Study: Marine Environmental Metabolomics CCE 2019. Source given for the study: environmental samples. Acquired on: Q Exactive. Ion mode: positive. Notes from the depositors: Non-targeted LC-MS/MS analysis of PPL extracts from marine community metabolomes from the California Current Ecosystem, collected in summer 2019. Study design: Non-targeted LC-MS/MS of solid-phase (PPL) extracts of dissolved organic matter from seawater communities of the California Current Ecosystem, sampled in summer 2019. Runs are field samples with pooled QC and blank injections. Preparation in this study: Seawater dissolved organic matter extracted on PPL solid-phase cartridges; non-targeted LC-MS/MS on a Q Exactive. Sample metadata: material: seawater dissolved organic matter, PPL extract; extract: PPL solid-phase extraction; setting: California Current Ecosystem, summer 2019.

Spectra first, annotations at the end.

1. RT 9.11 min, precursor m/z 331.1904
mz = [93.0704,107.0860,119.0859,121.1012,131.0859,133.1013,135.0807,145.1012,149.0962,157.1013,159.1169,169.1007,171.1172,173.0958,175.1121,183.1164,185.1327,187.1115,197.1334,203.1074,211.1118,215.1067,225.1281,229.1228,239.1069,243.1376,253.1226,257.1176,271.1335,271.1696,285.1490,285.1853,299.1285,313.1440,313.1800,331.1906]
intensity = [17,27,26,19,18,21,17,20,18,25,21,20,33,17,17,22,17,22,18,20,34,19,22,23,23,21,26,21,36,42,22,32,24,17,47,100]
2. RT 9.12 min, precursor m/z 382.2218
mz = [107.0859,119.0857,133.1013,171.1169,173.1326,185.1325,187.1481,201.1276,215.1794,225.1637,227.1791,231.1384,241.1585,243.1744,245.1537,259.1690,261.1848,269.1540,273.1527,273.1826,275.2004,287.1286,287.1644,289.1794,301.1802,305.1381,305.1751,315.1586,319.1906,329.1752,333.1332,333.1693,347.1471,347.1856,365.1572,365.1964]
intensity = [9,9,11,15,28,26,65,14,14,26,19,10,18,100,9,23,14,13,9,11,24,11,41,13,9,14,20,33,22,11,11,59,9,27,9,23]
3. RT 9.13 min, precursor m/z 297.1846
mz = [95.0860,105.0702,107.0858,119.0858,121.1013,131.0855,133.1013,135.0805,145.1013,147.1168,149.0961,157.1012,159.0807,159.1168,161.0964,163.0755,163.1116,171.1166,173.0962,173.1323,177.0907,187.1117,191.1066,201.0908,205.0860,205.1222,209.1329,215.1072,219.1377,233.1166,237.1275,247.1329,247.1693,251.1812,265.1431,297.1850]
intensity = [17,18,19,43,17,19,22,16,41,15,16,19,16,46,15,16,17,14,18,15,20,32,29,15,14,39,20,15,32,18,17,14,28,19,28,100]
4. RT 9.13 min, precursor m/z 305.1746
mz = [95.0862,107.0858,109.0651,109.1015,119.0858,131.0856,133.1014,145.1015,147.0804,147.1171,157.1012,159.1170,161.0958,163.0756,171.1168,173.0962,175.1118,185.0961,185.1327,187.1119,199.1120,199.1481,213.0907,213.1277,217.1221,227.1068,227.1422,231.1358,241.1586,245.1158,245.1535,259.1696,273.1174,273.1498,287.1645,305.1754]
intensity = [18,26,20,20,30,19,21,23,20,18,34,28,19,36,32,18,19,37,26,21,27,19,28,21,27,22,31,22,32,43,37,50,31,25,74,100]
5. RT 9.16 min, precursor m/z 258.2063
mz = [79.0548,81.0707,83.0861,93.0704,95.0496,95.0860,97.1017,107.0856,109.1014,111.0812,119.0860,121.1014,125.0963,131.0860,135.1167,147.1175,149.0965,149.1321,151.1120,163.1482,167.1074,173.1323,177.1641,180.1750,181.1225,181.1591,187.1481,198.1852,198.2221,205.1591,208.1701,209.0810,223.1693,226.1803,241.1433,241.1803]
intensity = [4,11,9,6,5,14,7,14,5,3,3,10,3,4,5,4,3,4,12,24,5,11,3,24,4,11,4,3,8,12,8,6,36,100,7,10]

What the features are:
1 (331.1904): Ion formula C20H27O4+; adduct and structure open.
Assigned peaks: 331.1906 precursor | 313.1800 C20H25O3+ loss of H2O | 285.1853 C19H25O2+ loss of CH2O2 | 285.1490 C18H21O3+ loss of C2H6O | 271.1696 C18H23O2+ loss of C2H4O2 | 271.1335 C17H19O3+ loss of C3H8O | 257.1176 C16H17O3+ loss of C4H10O | 253.1226 C17H17O2+ loss of C3H10O2 | 229.1228 C15H17O2+ | 225.1281 C16H17O+ | 215.1067 C14H15O2+ | 211.1118 C15H15O+ | 203.1074 C13H15O2+ | 197.1334 C15H17+ | 187.1115 C13H15O+ | 185.1327 C14H17+ | 183.1164 C14H15+ | 175.1121 C12H15O+ | 173.0958 C12H13O+ | 171.1172 C13H15+ | 169.1007 C13H13+ | 159.1169 C12H15+ | 157.1013 C12H13+ | 149.0962 C10H13O+ | 145.1012 C11H13+ | 135.0807 C9H11O+ | 133.1013 C10H13+ | 131.0859 C10H11+ | 121.1012 C9H13+ | 119.0859 C9H11+ | 107.0860 C8H11+ | 93.0704 C7H9+
2 (382.2218): Ion C20H32NO6+, likely [M+NH4]+ of C20H28O6; structure open. (p = 0.99).
Assigned peaks: 365.1964 C20H29O6+ loss of NH3 | 347.1856 C20H27O5+ loss of H2O + NH3 | 329.1752 C20H25O4+ loss of 2 H2O + NH3 | 319.1906 C19H27O4+ loss of CH5NO2 | 305.1751 C18H25O4+ loss of C2H7NO2 | 301.1802 C19H25O3+ loss of CH7NO3 | 287.1644 C18H23O3+ loss of C2H9NO3 | 287.1286 C17H19O4+ loss of C3H13NO2 | 275.2004 C18H27O2+ | 269.1540 C18H21O2+ | 261.1848 C17H25O2+ | 245.1537 C16H21O2+ | 243.1744 C17H23O+ | 241.1585 C17H21O+ | 231.1384 C15H19O2+ | 225.1637 C17H21+ | 215.1794 C16H23+ | 201.1276 C14H17O+ | 187.1481 C14H19+ | 185.1325 C14H17+ | 173.1326 C13H17+ | 171.1169 C13H15+ | 133.1013 C10H13+ | 119.0857 C9H11+ | 107.0859 C8H11+
3 (297.1846): Ion formula C20H25O2+; adduct and structure open. (p = 1.00).
Assigned peaks: 297.1850 precursor | 247.1693 C16H23O2+ loss of C4H2 | 237.1275 C17H17O+ loss of C3H8O | 219.1377 C14H19O2+ loss of C6H6 | 215.1072 C14H15O2+ loss of C6H10 | 209.1329 C16H17+ loss of C4H8O2 | 205.1222 C13H17O2+ loss of C7H8 | 201.0908 C13H13O2+ loss of C7H12 | 191.1066 C12H15O2+ | 187.1117 C13H15O+ | 177.0907 C11H13O2+ | 173.1323 C13H17+ | 173.0962 C12H13O+ | 171.1166 C13H15+ | 163.1116 C11H15O+ | 163.0755 C10H11O2+ | 161.0964 C11H13O+ | 159.1168 C12H15+ | 159.0807 C11H11O+ | 157.1012 C12H13+ | 149.0961 C10H13O+ | 147.1168 C11H15+ | 145.1013 C11H13+ | 135.0805 C9H11O+ | 133.1013 C10H13+ | 131.0855 C10H11+ | 121.1013 C9H13+ | 119.0858 C9H11+ | 107.0858 C8H11+ | 105.0702 C8H9+ | 95.0860 C7H11+
4 (305.1746): Ion formula C18H25O4+; adduct and structure open. (p = 1.00).
Assigned peaks: 305.1754 precursor | 287.1645 C18H23O3+ loss of H2O | 273.1498 C17H21O3+ loss of CH4O | 259.1696 C17H23O2+ loss of CH2O2 | 245.1535 C16H21O2+ loss of C2H4O2 | 241.1586 C17H21O+ loss of CH2O2 + H2O | 227.1068 C15H15O2+ loss of C3H10O2 | 217.1221 C14H17O2+ loss of C4H8O2 | 213.1277 C15H17O+ loss of C3H8O3 | 199.1481 C15H19+ | 199.1120 C14H15O+ | 187.1119 C13H15O+ | 185.1327 C14H17+ | 185.0961 C13H13O+ | 175.1118 C12H15O+ | 173.0962 C12H13O+ | 171.1168 C13H15+ | 163.0756 C10H11O2+ | 161.0958 C11H13O+ | 159.1170 C12H15+ | 157.1012 C12H13+ | 147.1171 C11H15+ | 147.0804 C10H11O+ | 145.1015 C11H13+ | 133.1014 C10H13+ | 131.0856 C10H11+ | 119.0858 C9H11+ | 109.1015 C8H13+ | 109.0651 C7H9O+ | 107.0858 C8H11+ | 95.0862 C7H11+
5 (258.2063): Ion formula C14H28NO3+; adduct and structure open. Likely class: Fatty Acyls.
Assigned peaks: 241.1803 C14H25O3+ loss of NH3 | 226.1803 C13H24NO2+ loss of CH4O | 223.1693 C14H23O2+ loss of H2O + NH3 | 208.1701 C13H22NO+ loss of CH6O2 | 205.1591 C14H21O+ loss of 2 H2O + NH3 | 187.1481 C14H19+ loss of H9NO3 | 181.1591 C12H21O+ loss of C2H7NO2 | 180.1750 C12H22N+ loss of C2H6O3 | 173.1323 C13H17+ loss of CH11NO3 | 163.1482 C12H19+ loss of C2H9NO3 | 135.1167 C10H15+ | 121.1014 C9H13+ | 109.1014 C8H13+ | 107.0856 C8H11+ | 97.1017 C7H13+ | 95.0860 C7H11+ | 95.0496 C6H7O+ | 93.0704 C7H9+ | 83.0861 C6H11+ | 81.0707 C6H9+
